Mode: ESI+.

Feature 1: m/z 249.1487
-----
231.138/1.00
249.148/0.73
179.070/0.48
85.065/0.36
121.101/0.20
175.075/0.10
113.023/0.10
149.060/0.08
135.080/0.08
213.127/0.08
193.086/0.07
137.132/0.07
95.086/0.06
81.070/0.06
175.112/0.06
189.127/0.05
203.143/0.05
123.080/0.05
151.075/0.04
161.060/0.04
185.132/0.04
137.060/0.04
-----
Likely formula C15H20O3 ([M+H]+, ion C15H21O3+). Estimated probability 0.88. RT = 9.8 min.
Fragment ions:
- 81.070 C6H9+
- 85.065 C5H9O+
- 95.086 C7H11+
- 113.023 C5H5O3+
- 123.080 C8H11O+
- 135.080 C9H11O+
- 137.132 C10H17+
- 149.060 C9H9O2+
- 151.075 C9H11O2+ loss of C6H10O
- 161.060 C10H9O2+ loss of C5H12O
- 175.075 C11H11O2+ loss of C4H10O
- 175.112 C12H15O+ loss of C3H6O2
- 179.070 C10H11O3+ loss of C5H10
- 189.127 C13H17O+ loss of C2H4O2
- 193.086 C11H13O3+ loss of C4H8
- 203.143 C14H19O+ loss of CH2O2
- 213.127 C15H17O+ loss of 2 H2O
- 231.138 C15H19O2+ loss of H2O
- 249.148 C15H21O3+ precursor

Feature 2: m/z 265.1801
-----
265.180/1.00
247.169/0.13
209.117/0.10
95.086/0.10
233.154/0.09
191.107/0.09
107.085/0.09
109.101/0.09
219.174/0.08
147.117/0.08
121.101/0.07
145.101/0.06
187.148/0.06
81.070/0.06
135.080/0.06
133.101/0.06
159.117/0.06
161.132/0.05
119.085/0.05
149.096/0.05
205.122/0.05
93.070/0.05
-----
Ion formula C16H25O3+; adduct and structure open. Estimated probability 0.99. RT = 9.8 min.
Fragment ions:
- 81.070 C6H9+
- 93.070 C7H9+
- 95.086 C7H11+
- 107.085 C8H11+
- 109.101 C8H13+
- 119.085 C9H11+
- 135.080 C9H11O+
- 145.101 C11H13+
- 147.117 C11H15+
- 149.096 C10H13O+
- 159.117 C12H15+
- 161.132 C12H17+
- 187.148 C14H19+ loss of C2H6O3
- 191.107 C12H15O2+ loss of C4H10O
- 205.122 C13H17O2+ loss of C3H8O
- 209.117 C12H17O3+ loss of C4H8
- 219.174 C15H23O+ loss of CH2O2
- 233.154 C15H21O2+ loss of CH4O
- 247.169 C16H23O2+ loss of H2O
- 265.180 C16H25O3+ precursor

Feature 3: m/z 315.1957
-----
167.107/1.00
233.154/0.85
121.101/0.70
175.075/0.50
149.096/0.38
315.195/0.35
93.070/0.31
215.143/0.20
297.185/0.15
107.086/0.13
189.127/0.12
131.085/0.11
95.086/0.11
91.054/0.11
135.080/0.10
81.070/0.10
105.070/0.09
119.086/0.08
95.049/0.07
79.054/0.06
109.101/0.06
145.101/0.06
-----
Ion formula C20H27O3+; adduct and structure open. Estimated probability 1.00. RT = 9.8 min.
Fragment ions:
- 79.054 C6H7+
- 81.070 C6H9+
- 91.054 C7H7+
- 93.070 C7H9+
- 95.049 C6H7O+
- 95.086 C7H11+
- 105.070 C8H9+
- 107.086 C8H11+
- 109.101 C8H13+
- 119.086 C9H11+
- 131.085 C10H11+
- 135.080 C9H11O+
- 145.101 C11H13+
- 149.096 C10H13O+
- 167.107 C10H15O2+
- 175.075 C11H11O2+
- 189.127 C13H17O+
- 215.143 C15H19O+
- 233.154 C15H21O2+ loss of C5H6O
- 297.185 C20H25O2+ loss of H2O
- 315.195 C20H27O3+ precursor

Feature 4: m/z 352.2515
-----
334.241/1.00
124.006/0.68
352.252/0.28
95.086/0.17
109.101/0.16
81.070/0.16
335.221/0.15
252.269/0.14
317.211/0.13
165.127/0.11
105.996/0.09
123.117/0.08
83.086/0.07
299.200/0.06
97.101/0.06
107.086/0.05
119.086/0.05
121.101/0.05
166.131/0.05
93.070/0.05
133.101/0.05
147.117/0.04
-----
Likely formula C17H37NO4S ([M+H]+, ion C17H38NO4S+). Estimated probability 0.94. RT = 9.8 min.
Fragment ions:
- 81.070 C6H9+
- 83.086 C6H11+
- 93.070 C7H9+
- 95.086 C7H11+
- 97.101 C7H13+
- 105.996 C2H4NO2S+
- 107.086 C8H11+
- 109.101 C8H13+
- 119.086 C9H11+
- 123.117 C9H15+
- 124.006 C2H6NO3S+
- 147.117 C11H15+
- 165.127 C11H17O+
- 252.269 C17H34N+ loss of H4O4S
- 334.241 C17H36NO3S+ loss of H2O
- 352.252 C17H38NO4S+ precursor

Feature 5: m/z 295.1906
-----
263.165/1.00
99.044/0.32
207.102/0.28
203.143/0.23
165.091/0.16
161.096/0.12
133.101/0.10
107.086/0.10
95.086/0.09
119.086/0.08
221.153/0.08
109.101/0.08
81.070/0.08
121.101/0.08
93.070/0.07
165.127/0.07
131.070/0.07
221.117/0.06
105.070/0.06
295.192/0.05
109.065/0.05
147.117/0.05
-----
Likely formula C17H26O4 ([M+H]+, ion C17H27O4+). Estimated probability 0.93. RT = 9.8 min.
Fragment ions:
- 81.070 C6H9+
- 93.070 C7H9+
- 95.086 C7H11+
- 99.044 C5H7O2+
- 105.070 C8H9+
- 107.086 C8H11+
- 109.065 C7H9O+
- 109.101 C8H13+
- 119.086 C9H11+
- 131.070 C6H11O3+
- 147.117 C11H15+
- 161.096 C11H13O+
- 165.091 C10H13O2+
- 165.127 C11H17O+
- 203.143 C14H19O+ loss of C3H8O3
- 207.102 C12H15O3+ loss of C5H12O
- 221.117 C13H17O3+ loss of C4H10O
- 221.153 C14H21O2+ loss of C3H6O2
- 263.165 C16H23O3+ loss of CH4O
- 295.192 C17H27O4+ precursor

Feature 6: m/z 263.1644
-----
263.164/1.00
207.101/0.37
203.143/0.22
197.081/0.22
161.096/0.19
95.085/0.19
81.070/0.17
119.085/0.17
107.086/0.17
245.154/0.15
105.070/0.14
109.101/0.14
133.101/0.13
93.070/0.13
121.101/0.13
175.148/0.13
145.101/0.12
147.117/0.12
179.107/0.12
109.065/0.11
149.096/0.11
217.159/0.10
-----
Ion formula C16H23O3+; adduct and structure open. Estimated probability 1.00. RT = 9.8 min.
Fragment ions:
- 81.070 C6H9+
- 93.070 C7H9+
- 95.085 C7H11+
- 105.070 C8H9+
- 107.086 C8H11+
- 109.065 C7H9O+
- 109.101 C8H13+
- 119.085 C9H11+
- 145.101 C11H13+
- 147.117 C11H15+
- 149.096 C10H13O+
- 161.096 C11H13O+
- 175.148 C13H19+ loss of C3H4O3
- 179.107 C11H15O2+ loss of C5H8O
- 203.143 C14H19O+ loss of C2H4O2
- 207.101 C12H15O3+ loss of C4H8
- 217.159 C15H21O+ loss of CH2O2
- 245.154 C16H21O2+ loss of H2O
- 263.164 C16H23O3+ precursor

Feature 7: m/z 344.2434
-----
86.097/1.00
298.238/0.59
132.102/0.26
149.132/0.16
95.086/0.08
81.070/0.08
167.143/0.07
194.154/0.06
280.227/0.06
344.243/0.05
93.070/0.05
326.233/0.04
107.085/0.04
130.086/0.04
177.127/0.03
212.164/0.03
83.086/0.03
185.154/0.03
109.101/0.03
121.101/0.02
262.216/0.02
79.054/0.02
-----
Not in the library, but it fragments like 3-hydroxydecanoyl leucine (CCCCCCCC(O)CC(=O)NC(CC(C)C)C(=O)O) offset by +42.0106 = +C2H2O. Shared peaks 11, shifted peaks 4. Formula C18H33NO5, [M+H]+. The scaffold is a hypothesis. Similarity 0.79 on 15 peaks. RT = 9.8 min.
Fragment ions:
- 79.054 C6H7+
- 81.070 C6H9+
- 83.086 C6H11+
- 86.097 C5H12N+
- 93.070 C7H9+
- 95.086 C7H11+
- 107.085 C8H11+
- 109.101 C8H13+
- 130.086 C6H12NO2+
- 132.102 C6H14NO2+
- 177.127 C12H17O+
- 280.227 C17H30NO2+ loss of CH2O2 + H2O
- 298.238 C17H32NO3+ loss of CH2O2
- 326.233 C18H32NO4+ loss of H2O
- 344.243 C18H34NO5+ precursor

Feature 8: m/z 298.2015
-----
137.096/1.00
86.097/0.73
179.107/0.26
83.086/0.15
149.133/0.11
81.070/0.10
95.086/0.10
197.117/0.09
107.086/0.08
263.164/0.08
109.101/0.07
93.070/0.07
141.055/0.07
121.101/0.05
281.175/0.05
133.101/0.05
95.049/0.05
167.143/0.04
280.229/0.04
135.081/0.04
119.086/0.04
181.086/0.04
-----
Ion formula C16H28NO4+; adduct and structure open. Estimated probability 1.00. RT = 9.8 min.
Fragment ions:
- 81.070 C6H9+
- 83.086 C6H11+
- 93.070 C7H9+
- 95.049 C6H7O+
- 95.086 C7H11+
- 107.086 C8H11+
- 109.101 C8H13+
- 119.086 C9H11+
- 135.081 C9H11O+
- 137.096 C9H13O+
- 141.055 C7H9O3+
- 149.133 C11H17+
- 167.143 C11H19O+
- 179.107 C11H15O2+
- 181.086 C10H13O3+
- 197.117 C11H17O3+
- 263.164 C16H23O3+ loss of H2O + NH3
- 281.175 C16H25O4+ loss of NH3

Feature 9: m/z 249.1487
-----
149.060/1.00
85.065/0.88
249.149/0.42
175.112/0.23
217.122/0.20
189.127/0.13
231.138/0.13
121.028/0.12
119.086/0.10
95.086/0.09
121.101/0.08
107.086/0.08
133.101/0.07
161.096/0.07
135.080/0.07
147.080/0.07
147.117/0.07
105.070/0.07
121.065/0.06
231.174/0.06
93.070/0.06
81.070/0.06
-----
Ion formula C15H21O3+; adduct and structure open. Estimated probability 1.00. RT = 9.9 min.
Fragment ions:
- 81.070 C6H9+
- 85.065 C5H9O+
- 93.070 C7H9+
- 95.086 C7H11+
- 105.070 C8H9+
- 107.086 C8H11+
- 119.086 C9H11+
- 121.028 C7H5O2+
- 121.065 C8H9O+
- 135.080 C9H11O+
- 147.080 C10H11O+
- 147.117 C11H15+
- 149.060 C9H9O2+
- 161.096 C11H13O+ loss of C4H8O2
- 175.112 C12H15O+ loss of C3H6O2
- 189.127 C13H17O+ loss of C2H4O2
- 217.122 C14H17O2+ loss of CH4O
- 231.138 C15H19O2+ loss of H2O
- 249.149 C15H21O3+ precursor

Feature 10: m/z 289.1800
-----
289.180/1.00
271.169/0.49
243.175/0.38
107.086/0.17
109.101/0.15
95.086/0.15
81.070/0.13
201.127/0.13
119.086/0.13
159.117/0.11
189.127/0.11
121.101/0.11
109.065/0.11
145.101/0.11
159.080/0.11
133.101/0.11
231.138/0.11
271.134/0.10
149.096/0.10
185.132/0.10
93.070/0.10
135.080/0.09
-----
Ion formula C18H25O3+; adduct and structure open. Estimated probability 0.99. RT = 9.9 min.
Fragment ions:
- 81.070 C6H9+
- 93.070 C7H9+
- 95.086 C7H11+
- 107.086 C8H11+
- 109.065 C7H9O+
- 109.101 C8H13+
- 119.086 C9H11+
- 135.080 C9H11O+
- 145.101 C11H13+
- 149.096 C10H13O+
- 159.080 C11H11O+
- 159.117 C12H15+
- 185.132 C14H17+
- 189.127 C13H17O+
- 201.127 C14H17O+ loss of C4H8O2
- 231.138 C15H19O2+ loss of C3H6O
- 243.175 C17H23O+ loss of CH2O2
- 271.169 C18H23O2+ loss of H2O
- 289.180 C18H25O3+ precursor

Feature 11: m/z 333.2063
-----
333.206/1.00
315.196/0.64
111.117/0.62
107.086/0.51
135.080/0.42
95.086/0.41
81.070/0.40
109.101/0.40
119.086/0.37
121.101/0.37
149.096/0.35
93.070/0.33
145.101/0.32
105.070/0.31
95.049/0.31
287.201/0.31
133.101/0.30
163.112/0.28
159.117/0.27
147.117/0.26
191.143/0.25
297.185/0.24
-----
Ion formula C20H29O4+; adduct and structure open. Estimated probability 1.00. RT = 9.9 min.
Fragment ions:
- 81.070 C6H9+
- 93.070 C7H9+
- 95.049 C6H7O+
- 95.086 C7H11+
- 105.070 C8H9+
- 107.086 C8H11+
- 109.101 C8H13+
- 111.117 C8H15+
- 119.086 C9H11+
- 135.080 C9H11O+
- 145.101 C11H13+
- 147.117 C11H15+
- 149.096 C10H13O+
- 159.117 C12H15+
- 163.112 C11H15O+
- 191.143 C13H19O+
- 287.201 C19H27O2+ loss of CH2O2
- 297.185 C20H25O2+ loss of 2 H2O
- 315.196 C20H27O3+ loss of H2O
- 333.206 C20H29O4+ precursor

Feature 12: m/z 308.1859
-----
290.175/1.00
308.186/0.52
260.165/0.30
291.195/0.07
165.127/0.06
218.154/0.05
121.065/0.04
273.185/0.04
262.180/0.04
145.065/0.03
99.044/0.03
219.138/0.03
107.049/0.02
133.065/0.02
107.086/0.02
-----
Likely formula C17H25NO4 ([M+H]+, ion C17H26NO4+). Estimated probability 0.85. RT = 9.9 min.
Fragment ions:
- 121.065 C8H9O+
- 165.127 C11H17O+
- 218.154 C14H20NO+ loss of C3H6O3
- 260.165 C16H22NO2+ loss of CH4O2
- 290.175 C17H24NO3+ loss of H2O
- 308.186 C17H26NO4+ precursor

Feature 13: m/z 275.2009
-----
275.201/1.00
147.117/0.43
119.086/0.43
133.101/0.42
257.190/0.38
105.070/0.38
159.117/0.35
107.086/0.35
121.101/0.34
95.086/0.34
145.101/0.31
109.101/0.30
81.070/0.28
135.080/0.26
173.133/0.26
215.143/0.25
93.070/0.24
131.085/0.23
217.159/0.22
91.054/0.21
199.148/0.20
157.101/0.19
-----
Ion formula C18H27O2+; adduct and structure open. Estimated probability 1.00. RT = 9.9 min.
Fragment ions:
- 81.070 C6H9+
- 91.054 C7H7+
- 93.070 C7H9+
- 95.086 C7H11+
- 105.070 C8H9+
- 107.086 C8H11+
- 109.101 C8H13+
- 119.086 C9H11+
- 131.085 C10H11+
- 135.080 C9H11O+
- 145.101 C11H13+
- 147.117 C11H15+
- 157.101 C12H13+
- 159.117 C12H15+
- 173.133 C13H17+
- 199.148 C15H19+ loss of C3H8O2
- 215.143 C15H19O+ loss of C3H8O
- 217.159 C15H21O+ loss of C3H6O
- 257.190 C18H25O+ loss of H2O
- 275.201 C18H27O2+ precursor

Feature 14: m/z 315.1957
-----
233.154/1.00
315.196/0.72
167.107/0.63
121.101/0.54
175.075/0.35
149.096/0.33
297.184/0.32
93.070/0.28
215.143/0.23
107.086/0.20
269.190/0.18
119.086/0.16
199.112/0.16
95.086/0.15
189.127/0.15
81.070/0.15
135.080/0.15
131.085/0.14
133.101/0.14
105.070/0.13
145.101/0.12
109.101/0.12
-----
Ion formula C20H27O3+; adduct and structure open. Estimated probability 1.00. RT = 9.9 min.
Fragment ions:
- 81.070 C6H9+
- 93.070 C7H9+
- 95.086 C7H11+
- 105.070 C8H9+
- 107.086 C8H11+
- 109.101 C8H13+
- 119.086 C9H11+
- 131.085 C10H11+
- 135.080 C9H11O+
- 145.101 C11H13+
- 149.096 C10H13O+
- 167.107 C10H15O2+
- 175.075 C11H11O2+
- 189.127 C13H17O+
- 199.112 C14H15O+
- 215.143 C15H19O+
- 233.154 C15H21O2+ loss of C5H6O
- 269.190 C19H25O+ loss of CH2O2
- 297.184 C20H25O2+ loss of H2O
- 315.196 C20H27O3+ precursor

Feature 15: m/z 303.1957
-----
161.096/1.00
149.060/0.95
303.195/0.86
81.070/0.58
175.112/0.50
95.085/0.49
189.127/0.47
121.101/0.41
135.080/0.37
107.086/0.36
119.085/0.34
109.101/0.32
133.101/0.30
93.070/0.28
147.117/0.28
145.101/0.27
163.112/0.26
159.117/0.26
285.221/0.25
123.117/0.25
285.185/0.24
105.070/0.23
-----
Ion formula C19H27O3+; adduct and structure open. Estimated probability 1.00. RT = 9.9 min.
Possible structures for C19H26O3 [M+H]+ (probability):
- 16% Allethrin, C=CCC1=C(C)C(OC(=O)C2C(C=C(C)C)C2(C)C)CC1=O
- 5% COc1cc2c(cc1C)CCC1C(C)(C(=O)O)CCCC21C
- 79% not listed
Fragment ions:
- 81.070 C6H9+
- 93.070 C7H9+
- 95.085 C7H11+
- 105.070 C8H9+
- 107.086 C8H11+
- 109.101 C8H13+
- 119.085 C9H11+
- 123.117 C9H15+
- 135.080 C9H11O+
- 145.101 C11H13+
- 147.117 C11H15+
- 149.060 C9H9O2+
- 159.117 C12H15+
- 161.096 C11H13O+
- 163.112 C11H15O+
- 175.112 C12H15O+
- 189.127 C13H17O+
- 285.185 C19H25O2+ loss of H2O
- 303.195 C19H27O3+ precursor

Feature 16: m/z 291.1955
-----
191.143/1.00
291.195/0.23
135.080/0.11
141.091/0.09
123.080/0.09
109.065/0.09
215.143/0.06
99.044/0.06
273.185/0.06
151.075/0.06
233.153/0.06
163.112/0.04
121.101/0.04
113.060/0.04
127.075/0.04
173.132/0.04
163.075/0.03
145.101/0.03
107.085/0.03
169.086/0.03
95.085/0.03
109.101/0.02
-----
Ion formula C18H27O3+; adduct and structure open. Estimated probability 1.00. RT = 10.0 min.
Fragment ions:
- 99.044 C5H7O2+
- 109.065 C7H9O+
- 123.080 C8H11O+
- 135.080 C9H11O+
- 141.091 C8H13O2+
- 151.075 C9H11O2+
- 163.112 C11H15O+
- 191.143 C13H19O+
- 215.143 C15H19O+ loss of C3H8O2
- 233.153 C15H21O2+ loss of C3H6O
- 273.185 C18H25O2+ loss of H2O
- 291.195 C18H27O3+ precursor

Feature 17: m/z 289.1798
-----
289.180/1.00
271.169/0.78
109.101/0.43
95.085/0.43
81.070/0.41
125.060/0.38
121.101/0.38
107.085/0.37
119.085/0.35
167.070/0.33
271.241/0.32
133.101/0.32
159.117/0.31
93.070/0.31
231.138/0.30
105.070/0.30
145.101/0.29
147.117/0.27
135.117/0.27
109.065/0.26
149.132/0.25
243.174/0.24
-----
Ion formula C18H25O3+; adduct and structure open. Estimated probability 1.00. RT = 10.0 min.
Fragment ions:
- 81.070 C6H9+
- 93.070 C7H9+
- 95.085 C7H11+
- 105.070 C8H9+
- 107.085 C8H11+
- 109.065 C7H9O+
- 109.101 C8H13+
- 119.085 C9H11+
- 125.060 C7H9O2+
- 135.117 C10H15+
- 145.101 C11H13+
- 147.117 C11H15+
- 149.132 C11H17+
- 159.117 C12H15+
- 167.070 C9H11O3+
- 231.138 C15H19O2+ loss of C3H6O
- 243.174 C17H23O+ loss of CH2O2
- 271.169 C18H23O2+ loss of H2O
- 289.180 C18H25O3+ precursor

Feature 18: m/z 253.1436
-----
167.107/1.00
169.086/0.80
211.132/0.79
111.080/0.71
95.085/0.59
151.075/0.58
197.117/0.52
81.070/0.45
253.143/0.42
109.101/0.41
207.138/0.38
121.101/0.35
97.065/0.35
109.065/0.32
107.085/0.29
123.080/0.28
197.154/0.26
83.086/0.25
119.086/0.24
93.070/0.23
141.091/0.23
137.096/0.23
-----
Ion formula C14H21O4+; adduct and structure open. Estimated probability 1.00. RT = 10.0 min.
Fragment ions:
- 81.070 C6H9+
- 83.086 C6H11+
- 93.070 C7H9+
- 95.085 C7H11+
- 97.065 C6H9O+
- 107.085 C8H11+
- 109.065 C7H9O+
- 109.101 C8H13+
- 111.080 C7H11O+
- 119.086 C9H11+
- 123.080 C8H11O+
- 137.096 C9H13O+
- 141.091 C8H13O2+
- 151.075 C9H11O2+
- 167.107 C10H15O2+ loss of C4H6O2
- 169.086 C9H13O3+ loss of C5H8O
- 197.117 C11H17O3+ loss of C3H4O
- 197.154 C12H21O2+ loss of C2O2
- 207.138 C13H19O2+ loss of CH2O2
- 211.132 C12H19O3+ loss of C2H2O
- 253.143 C14H21O4+ precursor

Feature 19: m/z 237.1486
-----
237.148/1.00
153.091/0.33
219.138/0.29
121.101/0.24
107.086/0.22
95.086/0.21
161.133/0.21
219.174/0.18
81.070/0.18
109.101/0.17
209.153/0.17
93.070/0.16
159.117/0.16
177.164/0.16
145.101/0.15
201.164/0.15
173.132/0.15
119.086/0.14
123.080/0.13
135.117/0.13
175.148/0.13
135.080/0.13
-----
Ion formula C14H21O3+; adduct and structure open. Estimated probability 1.00. RT = 10.0 min.
Fragment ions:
- 81.070 C6H9+
- 93.070 C7H9+
- 95.086 C7H11+
- 107.086 C8H11+
- 109.101 C8H13+
- 119.086 C9H11+
- 123.080 C8H11O+
- 135.080 C9H11O+
- 135.117 C10H15+
- 145.101 C11H13+ loss of C3H8O3
- 153.091 C9H13O2+ loss of C5H8O
- 159.117 C12H15+ loss of C2H6O3
- 161.133 C12H17+ loss of C2H4O3
- 173.132 C13H17+ loss of CH2O2 + H2O
- 175.148 C13H19+ loss of CH2O3
- 209.153 C13H21O2+ loss of CO
- 219.138 C14H19O2+ loss of H2O
- 237.148 C14H21O3+ precursor

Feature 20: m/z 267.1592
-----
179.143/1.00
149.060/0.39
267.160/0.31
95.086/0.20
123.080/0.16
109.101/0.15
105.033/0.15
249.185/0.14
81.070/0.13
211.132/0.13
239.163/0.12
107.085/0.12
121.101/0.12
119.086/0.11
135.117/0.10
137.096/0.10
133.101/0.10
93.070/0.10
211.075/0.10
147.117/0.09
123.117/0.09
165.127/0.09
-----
Ion formula C15H23O4+; adduct and structure open. Estimated probability 1.00. RT = 10.0 min.
Fragment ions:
- 81.070 C6H9+
- 93.070 C7H9+
- 95.086 C7H11+
- 105.033 C7H5O+
- 107.085 C8H11+
- 109.101 C8H13+
- 119.086 C9H11+
- 123.080 C8H11O+
- 123.117 C9H15+
- 135.117 C10H15+
- 137.096 C9H13O+
- 147.117 C11H15+
- 149.060 C9H9O2+
- 165.127 C11H17O+
- 179.143 C12H19O+ loss of C3H4O3
- 211.132 C12H19O3+ loss of C3H4O
- 239.163 C14H23O3+ loss of CO
- 267.160 C15H23O4+ precursor

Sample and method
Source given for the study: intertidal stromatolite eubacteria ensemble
Instrument: Q Exactive
Site: S8
Material: pool water (dissolved organic matter)
Setting: stromatolite barrage pool
Method: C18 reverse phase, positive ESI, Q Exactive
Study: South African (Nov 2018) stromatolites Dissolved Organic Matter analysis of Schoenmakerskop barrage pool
